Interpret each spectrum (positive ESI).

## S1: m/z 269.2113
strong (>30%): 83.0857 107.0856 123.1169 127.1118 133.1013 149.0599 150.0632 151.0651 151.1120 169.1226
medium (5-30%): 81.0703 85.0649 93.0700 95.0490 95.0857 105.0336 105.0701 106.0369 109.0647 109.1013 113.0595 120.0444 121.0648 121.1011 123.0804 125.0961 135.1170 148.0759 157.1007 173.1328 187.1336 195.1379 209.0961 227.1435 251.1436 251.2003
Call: The ion is C16H29O3+. Eluted at 10.1 min.

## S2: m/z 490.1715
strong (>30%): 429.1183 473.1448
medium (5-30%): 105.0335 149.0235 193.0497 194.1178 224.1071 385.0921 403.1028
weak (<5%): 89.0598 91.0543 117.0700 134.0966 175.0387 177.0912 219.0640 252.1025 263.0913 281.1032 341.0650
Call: Likely formula C24H24O10 ([M+NH4]+, ion C24H28NO10+). Likely class: Carboxylic acids and derivatives. Eluted at 9.7 min.
Structure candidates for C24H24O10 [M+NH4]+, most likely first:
- O=C1OCCOCCOC(=O)c2ccc(cc2)C(=O)OCCOCCOC(=O)c2ccc1cc2 22%
- O=C1OCCOCCOC(=O)c2cccc(c2)C(=O)OCCOCCOC(=O)c2cccc1c2 13%
- O=C1OCCOCCOC(=O)c2ccccc2C(=O)OCCOCCOC(=O)c2ccccc21 5%
- something else 60%

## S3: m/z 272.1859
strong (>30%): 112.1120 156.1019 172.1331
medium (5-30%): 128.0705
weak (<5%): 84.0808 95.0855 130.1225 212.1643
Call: Likely formula C14H25NO4 ([M+H]+, ion C14H26NO4+). Likely class: Piperidines. Eluted at 9.7 min.
Structure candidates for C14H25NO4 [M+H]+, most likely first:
- CC(=O)OCCC1CCCCN1C(=O)OC(C)(C)C 28%
- butan-2-yl 2-(2-acetyloxyethyl)piperidine-1-carboxylate, CCC(C)OC(=O)N1CCCCC1CCOC(C)=O (in silico) 3%
- something else 69%

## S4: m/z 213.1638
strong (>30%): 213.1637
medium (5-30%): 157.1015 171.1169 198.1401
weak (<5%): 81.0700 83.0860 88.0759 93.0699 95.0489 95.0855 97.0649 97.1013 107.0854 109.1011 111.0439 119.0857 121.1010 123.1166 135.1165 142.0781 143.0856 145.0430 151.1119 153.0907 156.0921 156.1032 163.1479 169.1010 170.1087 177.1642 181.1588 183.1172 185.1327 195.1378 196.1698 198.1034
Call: The ion is C16H21+. Eluted at 10.0 min.

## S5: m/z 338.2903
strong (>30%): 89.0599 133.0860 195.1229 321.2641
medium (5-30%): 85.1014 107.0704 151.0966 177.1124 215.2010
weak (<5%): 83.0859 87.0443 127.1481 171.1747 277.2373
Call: Likely formula C17H36O5 ([M+NH4]+, ion C17H40NO5+). Likely class: Organooxygen compounds. Eluted at 10.1 min.
Structure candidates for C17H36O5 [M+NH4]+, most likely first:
- 2-[2-[2-(2-nonoxyethoxy)ethoxy]ethoxy]ethanol, CCCCCCCCCOCCOCCOCCOCCO 34%
- 2-[2-[2-[2-(7-methyloctoxy)ethoxy]ethoxy]ethoxy]ethanol, CC(C)CCCCCCOCCOCCOCCOCCO 6%
- something else 60%

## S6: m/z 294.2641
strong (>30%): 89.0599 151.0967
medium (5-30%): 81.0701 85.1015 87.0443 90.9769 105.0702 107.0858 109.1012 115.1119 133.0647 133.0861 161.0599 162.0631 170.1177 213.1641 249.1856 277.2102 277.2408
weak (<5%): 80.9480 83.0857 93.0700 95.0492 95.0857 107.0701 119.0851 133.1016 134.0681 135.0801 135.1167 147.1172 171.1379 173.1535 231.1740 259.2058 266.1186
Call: Likely formula C15H32O4 ([M+NH4]+, ion C15H36NO4+). Likely class: Organooxygen compounds. Eluted at 10.1 min.
Structure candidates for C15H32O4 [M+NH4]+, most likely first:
- 2-[2-(2-nonoxyethoxy)ethoxy]ethanol, CCCCCCCCCOCCOCCOCCO 45%
- 2-[2-[2-(7-methyloctoxy)ethoxy]ethoxy]ethanol, CC(C)CCCCCCOCCOCCOCCO 4%
- something else 51%

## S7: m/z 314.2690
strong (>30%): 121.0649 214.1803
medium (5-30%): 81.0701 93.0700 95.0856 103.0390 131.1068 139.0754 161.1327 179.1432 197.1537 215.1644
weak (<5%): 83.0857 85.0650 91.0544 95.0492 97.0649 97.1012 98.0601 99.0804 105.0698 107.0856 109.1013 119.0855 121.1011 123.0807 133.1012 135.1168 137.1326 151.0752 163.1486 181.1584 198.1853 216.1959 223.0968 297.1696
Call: The ion is C18H36NO3+. Eluted at 10.0 min.

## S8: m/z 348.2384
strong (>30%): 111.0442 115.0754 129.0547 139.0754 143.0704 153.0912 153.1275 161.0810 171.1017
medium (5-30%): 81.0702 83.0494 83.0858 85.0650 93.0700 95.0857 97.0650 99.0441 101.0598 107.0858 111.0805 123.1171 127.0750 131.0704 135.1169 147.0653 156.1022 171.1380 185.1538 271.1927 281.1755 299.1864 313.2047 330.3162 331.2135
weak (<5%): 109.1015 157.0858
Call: The ion is C17H34NO6+. Eluted at 9.8 min.

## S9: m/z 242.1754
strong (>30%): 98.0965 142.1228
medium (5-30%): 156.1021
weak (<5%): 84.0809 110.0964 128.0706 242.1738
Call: Likely formula C13H23NO3 ([M+H]+, ion C13H24NO3+). Eluted at 9.8 min.

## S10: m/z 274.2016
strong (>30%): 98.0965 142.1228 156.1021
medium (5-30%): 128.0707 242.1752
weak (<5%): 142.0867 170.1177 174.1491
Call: The ion is C14H28NO4+. Eluted at 9.8 min.

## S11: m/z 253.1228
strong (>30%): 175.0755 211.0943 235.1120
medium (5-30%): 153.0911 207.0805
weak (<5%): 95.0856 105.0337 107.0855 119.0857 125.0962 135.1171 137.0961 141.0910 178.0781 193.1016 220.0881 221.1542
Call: Likely formula C17H16O2 ([M+H]+, ion C17H17O2+). Eluted at 9.9 min.

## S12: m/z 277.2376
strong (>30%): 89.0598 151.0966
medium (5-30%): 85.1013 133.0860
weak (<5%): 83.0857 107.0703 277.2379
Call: The ion is C15H33O4+. Likely class: Organooxygen compounds. Eluted at 10.1 min.

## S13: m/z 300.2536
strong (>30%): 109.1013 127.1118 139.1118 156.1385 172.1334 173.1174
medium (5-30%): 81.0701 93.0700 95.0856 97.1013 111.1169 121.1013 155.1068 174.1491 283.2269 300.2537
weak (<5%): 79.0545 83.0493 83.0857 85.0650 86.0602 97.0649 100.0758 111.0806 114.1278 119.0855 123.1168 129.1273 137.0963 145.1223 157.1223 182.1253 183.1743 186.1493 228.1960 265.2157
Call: The ion is C17H34NO3+. Eluted at 10.1 min.

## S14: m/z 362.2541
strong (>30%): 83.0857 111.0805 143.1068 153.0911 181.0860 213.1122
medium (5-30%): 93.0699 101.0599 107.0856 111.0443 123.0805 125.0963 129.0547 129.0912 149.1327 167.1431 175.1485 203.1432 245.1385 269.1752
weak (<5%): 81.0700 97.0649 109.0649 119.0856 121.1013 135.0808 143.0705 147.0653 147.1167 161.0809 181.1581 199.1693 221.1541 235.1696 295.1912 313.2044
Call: Likely formula C18H32O6 ([M+NH4]+, ion C18H36NO6+). Eluted at 10.1 min.

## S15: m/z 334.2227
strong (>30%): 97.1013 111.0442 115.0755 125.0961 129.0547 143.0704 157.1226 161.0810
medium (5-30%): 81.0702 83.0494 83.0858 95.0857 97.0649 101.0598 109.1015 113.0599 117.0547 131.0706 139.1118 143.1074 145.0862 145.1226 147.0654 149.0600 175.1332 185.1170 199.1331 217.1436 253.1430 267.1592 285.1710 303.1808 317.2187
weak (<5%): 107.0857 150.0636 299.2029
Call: Likely formula C16H28O6 ([M+NH4]+, ion C16H32NO6+). Likely class: Fatty Acyls. Eluted at 10.0 min.

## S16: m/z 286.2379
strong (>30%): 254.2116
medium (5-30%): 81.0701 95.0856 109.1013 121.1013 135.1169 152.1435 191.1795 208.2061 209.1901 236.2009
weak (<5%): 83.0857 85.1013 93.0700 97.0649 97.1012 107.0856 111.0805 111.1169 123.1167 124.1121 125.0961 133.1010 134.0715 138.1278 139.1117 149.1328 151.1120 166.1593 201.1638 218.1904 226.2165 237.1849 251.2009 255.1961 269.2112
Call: The ion is C16H32NO3+. Eluted at 10.0 min.

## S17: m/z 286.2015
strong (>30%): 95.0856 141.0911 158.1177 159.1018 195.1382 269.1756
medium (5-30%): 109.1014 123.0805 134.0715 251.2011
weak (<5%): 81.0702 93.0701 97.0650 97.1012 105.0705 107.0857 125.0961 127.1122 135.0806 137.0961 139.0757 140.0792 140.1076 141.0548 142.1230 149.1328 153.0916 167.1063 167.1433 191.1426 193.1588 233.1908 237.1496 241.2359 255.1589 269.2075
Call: The ion is C15H28NO4+. Eluted at 9.9 min.

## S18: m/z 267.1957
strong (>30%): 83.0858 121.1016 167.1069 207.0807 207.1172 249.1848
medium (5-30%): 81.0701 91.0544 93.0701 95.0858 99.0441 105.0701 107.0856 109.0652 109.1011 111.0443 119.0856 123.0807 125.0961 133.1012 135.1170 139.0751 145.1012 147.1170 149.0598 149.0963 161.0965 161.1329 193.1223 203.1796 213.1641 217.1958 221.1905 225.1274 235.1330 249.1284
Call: The ion is C16H27O3+. Eluted at 9.8 min.

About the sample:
Source given for the study: environmental samples
Mass spectrometer: Q Exactive
Run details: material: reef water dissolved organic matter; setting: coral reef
Data set: Moorea2021 Diel PearlJam Recharge
Tags: Coral reefs, DOM
MassIVE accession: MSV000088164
